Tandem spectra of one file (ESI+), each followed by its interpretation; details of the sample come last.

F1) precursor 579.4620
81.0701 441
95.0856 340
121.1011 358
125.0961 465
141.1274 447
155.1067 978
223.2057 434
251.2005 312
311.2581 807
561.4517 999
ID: The ion is C35H63O6+. Likely class: Glycerolipids. Eluted at 10.0 min.
Peak assignments: 81.0701 C6H9+; 95.0856 C7H11+; 121.1011 C9H13+; 125.0961 C8H13O+; 141.1274 C9H17O+; 155.1067 C9H15O2+; 223.2057 C15H27O+; 251.2005 C16H27O2+; 311.2581 C19H35O3+; 561.4517 C35H61O5+

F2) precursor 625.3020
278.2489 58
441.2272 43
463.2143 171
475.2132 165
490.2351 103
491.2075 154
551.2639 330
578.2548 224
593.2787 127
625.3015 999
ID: Likely formula C36H40N4O6 ([M+H]+, ion C36H41N4O6+). Likely class: Tetrapyrroles and derivatives. Eluted at 9.7 min.
Ranked candidates for C36H40N4O6 [M+H]+: CCC1c2cc3[nH]c4c(c3C)C(=O)C(C(=O)OC)c4c3nc(cc4[nH]c(cc(n2)C1C)c(C(C)=O)c4C)C(C)C3CCC(=O)OC 0.27; COC(=O)CCc1c2[nH]c(c1C)C=c1[nH]c(c(C)c1C(C)=O)=Cc1[nH]c(c(C)c1C(C)=O)C=c1[nH]c(c(CCC(=O)OC)c1C)=C2 0.14; COC(=O)CCC1=C(C)c2cc3[nH]c(cc3C)cc3[nH]c(cc4nc(cc1n2)C(CCC(=O)OC)=C4C)c(CCC(=O)OC)c3C 0.11; something else 0.48
Peak assignments: 278.2489 C18H32NO+; 463.2143 C29H27N4O2+; 490.2351 C28H32N3O5+; 491.2075 C30H27N4O3+; 551.2639 C33H35N4O4+; 593.2787 C35H37N4O5+; 625.3015 precursor

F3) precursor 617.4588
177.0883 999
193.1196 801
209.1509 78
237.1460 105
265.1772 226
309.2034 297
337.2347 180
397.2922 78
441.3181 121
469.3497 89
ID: Not annotated. Eluted at 9.8 min.

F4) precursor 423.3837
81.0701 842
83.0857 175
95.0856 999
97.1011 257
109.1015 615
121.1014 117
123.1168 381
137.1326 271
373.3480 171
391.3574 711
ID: The ion is C27H51O3+. Likely class: Glycerolipids. Eluted at 10.4 min.
Peak assignments: 81.0701 C6H9+; 83.0857 C6H11+; 95.0856 C7H11+; 97.1011 C7H13+; 109.1015 C8H13+; 121.1014 C9H13+; 123.1168 C9H15+; 137.1326 C10H17+; 373.3480 C26H45O+; 391.3574 C26H47O2+

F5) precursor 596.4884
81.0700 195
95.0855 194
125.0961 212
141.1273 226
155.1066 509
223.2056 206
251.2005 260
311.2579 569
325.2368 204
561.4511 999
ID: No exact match. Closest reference: DG 31:2 ([M+NH4]+ 568.4936), shifted by +27.9949 (+CO). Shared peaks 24, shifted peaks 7. Likely C35H62O6, observed as [M+NH4]+. The formula is firmer than the structure. Eluted at 10.0 min.
Peak assignments: 81.0700 C6H9+; 95.0855 C7H11+; 125.0961 C8H13O+; 141.1273 C9H17O+; 155.1066 C9H15O2+; 223.2056 C15H27O+; 251.2005 C16H27O2+; 311.2579 C19H35O3+; 325.2368 C19H33O4+; 561.4511 C35H61O5+

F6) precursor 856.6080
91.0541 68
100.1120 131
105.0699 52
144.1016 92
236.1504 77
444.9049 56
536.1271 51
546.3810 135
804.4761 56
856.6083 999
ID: [M+H]+ of DGTS 44:12, C54H81NO7 (rule-based lipid annotation). Eluted at 10.1 min.
Peak assignments: 91.0541 C7H7+; 100.1120 C6H14N+; 105.0699 C8H9+; 144.1016 C7H14NO2+; 236.1504 C10H22NO5+; 546.3810 C32H52NO6+; 856.6083 precursor

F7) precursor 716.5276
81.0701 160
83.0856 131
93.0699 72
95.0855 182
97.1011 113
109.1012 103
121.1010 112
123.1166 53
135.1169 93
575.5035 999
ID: The ion is C39H75NO8P+. Eluted at 9.3 min.
Peak assignments: 81.0701 C6H9+; 83.0856 C6H11+; 93.0699 C7H9+; 95.0855 C7H11+; 97.1011 C7H13+; 109.1012 C8H13+; 121.1010 C9H13+; 123.1166 C9H15+; 135.1169 C10H15+; 575.5035 C37H67O4+

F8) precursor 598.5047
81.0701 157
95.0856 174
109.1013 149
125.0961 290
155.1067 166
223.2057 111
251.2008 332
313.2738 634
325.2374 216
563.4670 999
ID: The ion is C35H68NO6+. Likely class: Glycerolipids. Eluted at 10.6 min.
Peak assignments: 81.0701 C6H9+; 95.0856 C7H11+; 109.1013 C8H13+; 125.0961 C8H13O+; 155.1067 C9H15O2+; 223.2057 C15H27O+; 251.2008 C16H27O2+; 313.2738 C19H37O3+; 325.2374 C19H33O4+; 563.4670 C35H63O5+

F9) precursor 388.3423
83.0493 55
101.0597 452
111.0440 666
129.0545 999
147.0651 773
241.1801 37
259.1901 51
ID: The ion is C22H46NO4+. Likely class: Fatty Acyls. Eluted at 9.0 min.
Peak assignments: 83.0493 C5H7O+; 101.0597 C5H9O2+; 111.0440 C6H7O2+; 129.0545 C6H9O3+; 147.0651 C6H11O4+; 259.1901 C14H27O4+

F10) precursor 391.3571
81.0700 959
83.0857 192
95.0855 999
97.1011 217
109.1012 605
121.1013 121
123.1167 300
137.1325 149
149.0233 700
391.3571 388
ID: The ion is C26H47O2+. Likely class: Fatty Acyls. Eluted at 9.1 min.
Peak assignments: 81.0700 C6H9+; 83.0857 C6H11+; 95.0855 C7H11+; 97.1011 C7H13+; 109.1012 C8H13+; 121.1013 C9H13+; 123.1167 C9H15+; 137.1325 C10H17+; 391.3571 precursor

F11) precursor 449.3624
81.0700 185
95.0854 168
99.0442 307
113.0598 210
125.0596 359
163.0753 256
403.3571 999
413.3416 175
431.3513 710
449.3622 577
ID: The ion is C28H49O4+. Eluted at 9.1 min.
Peak assignments: 81.0700 C6H9+; 95.0854 C7H11+; 99.0442 C5H7O2+; 113.0598 C6H9O2+; 125.0596 C7H9O2+; 163.0753 C10H11O2+; 403.3571 C27H47O2+; 413.3416 C28H45O2+; 431.3513 C28H47O3+; 449.3622 precursor

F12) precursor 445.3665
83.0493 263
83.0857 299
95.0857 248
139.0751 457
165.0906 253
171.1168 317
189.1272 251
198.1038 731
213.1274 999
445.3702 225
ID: The ion is C29H49O3+. Eluted at 9.2 min.
Peak assignments: 83.0493 C5H7O+; 83.0857 C6H11+; 95.0857 C7H11+; 139.0751 C8H11O2+; 165.0906 C10H13O2+; 171.1168 C13H15+; 189.1272 C13H17O+; 198.1038 C14H14O+•; 213.1274 C15H17O+; 445.3702 precursor

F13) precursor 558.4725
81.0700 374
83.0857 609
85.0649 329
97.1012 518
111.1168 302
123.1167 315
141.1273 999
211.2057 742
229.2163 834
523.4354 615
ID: Likely formula C32H60O6 ([M+NH4]+, ion C32H64NO6+). Eluted at 10.1 min.
Peak assignments: 81.0700 C6H9+; 83.0857 C6H11+; 85.0649 C5H9O+; 97.1012 C7H13+; 111.1168 C8H15+; 123.1167 C9H15+; 141.1273 C9H17O+; 211.2057 C14H27O+; 229.2163 C14H29O2+; 523.4354 C32H59O5+

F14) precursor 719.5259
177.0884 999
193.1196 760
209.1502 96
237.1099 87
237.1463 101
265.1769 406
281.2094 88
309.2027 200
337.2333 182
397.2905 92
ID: Not annotated. Eluted at 10.3 min.

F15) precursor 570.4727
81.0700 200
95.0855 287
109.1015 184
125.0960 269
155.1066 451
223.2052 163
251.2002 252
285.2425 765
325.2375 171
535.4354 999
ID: Formula C33H60O6 ([M+NH4]+), rings plus double bonds: 4. No structure assigned. Eluted at 9.9 min.
Peak assignments: 81.0700 C6H9+; 95.0855 C7H11+; 109.1015 C8H13+; 125.0960 C8H13O+; 155.1066 C9H15O2+; 223.2052 C15H27O+; 251.2002 C16H27O2+; 285.2425 C17H33O3+; 325.2375 C19H33O4+; 535.4354 C33H59O5+

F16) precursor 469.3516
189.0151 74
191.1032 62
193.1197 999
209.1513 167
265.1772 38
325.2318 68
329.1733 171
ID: Unknown. Eluted at 10.3 min.

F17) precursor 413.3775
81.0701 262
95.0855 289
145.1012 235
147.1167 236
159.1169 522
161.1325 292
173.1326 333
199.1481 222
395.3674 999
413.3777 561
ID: The ion is C29H49O+. Likely class: Steroids and steroid derivatives. Eluted at 9.7 min.
Peak assignments: 81.0701 C6H9+; 95.0855 C7H11+; 145.1012 C11H13+; 147.1167 C11H15+; 159.1169 C12H15+; 161.1325 C12H17+; 173.1326 C13H17+; 199.1481 C15H19+; 395.3674 C29H47+; 413.3777 precursor

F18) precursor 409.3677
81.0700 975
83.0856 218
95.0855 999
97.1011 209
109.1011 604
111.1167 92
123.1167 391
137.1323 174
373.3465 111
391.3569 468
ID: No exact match. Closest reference: FA 22:1 ([M+H]+ 339.3258), shifted by +70.0419 (+C4H6O). 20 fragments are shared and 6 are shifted. Ion C26H49O3+, neutral C26H48O3. The formula is firmer than the structure. Eluted at 9.1 min.
Peak assignments: 81.0700 C6H9+; 83.0856 C6H11+; 95.0855 C7H11+; 97.1011 C7H13+; 109.1011 C8H13+; 111.1167 C8H15+; 123.1167 C9H15+; 137.1323 C10H17+; 373.3465 C26H45O+; 391.3569 C26H47O2+

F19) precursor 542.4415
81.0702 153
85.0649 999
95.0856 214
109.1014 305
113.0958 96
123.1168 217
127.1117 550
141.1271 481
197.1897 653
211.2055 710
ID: Ion formula probably C31H60NO6+. Eluted at 10.0 min.
Peak assignments: 81.0702 C6H9+; 85.0649 C5H9O+; 95.0856 C7H11+; 109.1014 C8H13+; 113.0958 C7H13O+; 123.1168 C9H15+; 127.1117 C8H15O+; 141.1271 C9H17O+; 197.1897 C13H25O+; 211.2055 C14H27O+

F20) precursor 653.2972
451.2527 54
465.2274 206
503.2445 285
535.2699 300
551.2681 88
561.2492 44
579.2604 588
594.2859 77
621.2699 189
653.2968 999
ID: Likely formula C37H40N4O7 ([M+H]+, ion C37H41N4O7+). Likely class: Tetrapyrroles and derivatives. Eluted at 9.0 min.
Ranked candidates for C37H40N4O7 [M+H]+: C=Cc1c(C)c2cc3nc(c4c5nc(cc6[nH]c(cc1[nH]2)c(C)c6CC)C(C)=C5C(=O)OC4(OC)C(=O)OC)C(CCC(=O)OC)C3C 0.26; C=Cc1c2[nH]c(c1C)C=C1N=C(C(=C(O)C(=O)OC)C3=NC(=CC4=NC(=C2)C(C)=C4CC)C(C)=C3C(=O)OC)C(CCC(=O)OC)C1C 0.24; CCC1=C(C=O)c2cc3[nH]c(cc4nc(c5c6[nH]c(cc1n2)c(C)c6C(=O)C5(OC)C(=O)OC)C(CCC(=O)OC)C4C)c(C)c3CC (in silico) 0.03; something else 0.47
Peak assignments: 551.2681 C33H35N4O4+; 561.2492 C34H33N4O4+; 579.2604 C34H35N4O5+; 621.2699 C36H37N4O6+; 653.2968 precursor

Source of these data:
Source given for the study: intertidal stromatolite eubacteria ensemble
Acquired on: Q Exactive
Study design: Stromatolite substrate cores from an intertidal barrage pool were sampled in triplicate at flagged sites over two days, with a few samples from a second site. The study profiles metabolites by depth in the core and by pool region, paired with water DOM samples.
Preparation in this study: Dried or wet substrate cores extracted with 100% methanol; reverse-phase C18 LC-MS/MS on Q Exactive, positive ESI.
Material: stromatolite substrate core
Core depth: top
Extract: methanol (100%)
Method: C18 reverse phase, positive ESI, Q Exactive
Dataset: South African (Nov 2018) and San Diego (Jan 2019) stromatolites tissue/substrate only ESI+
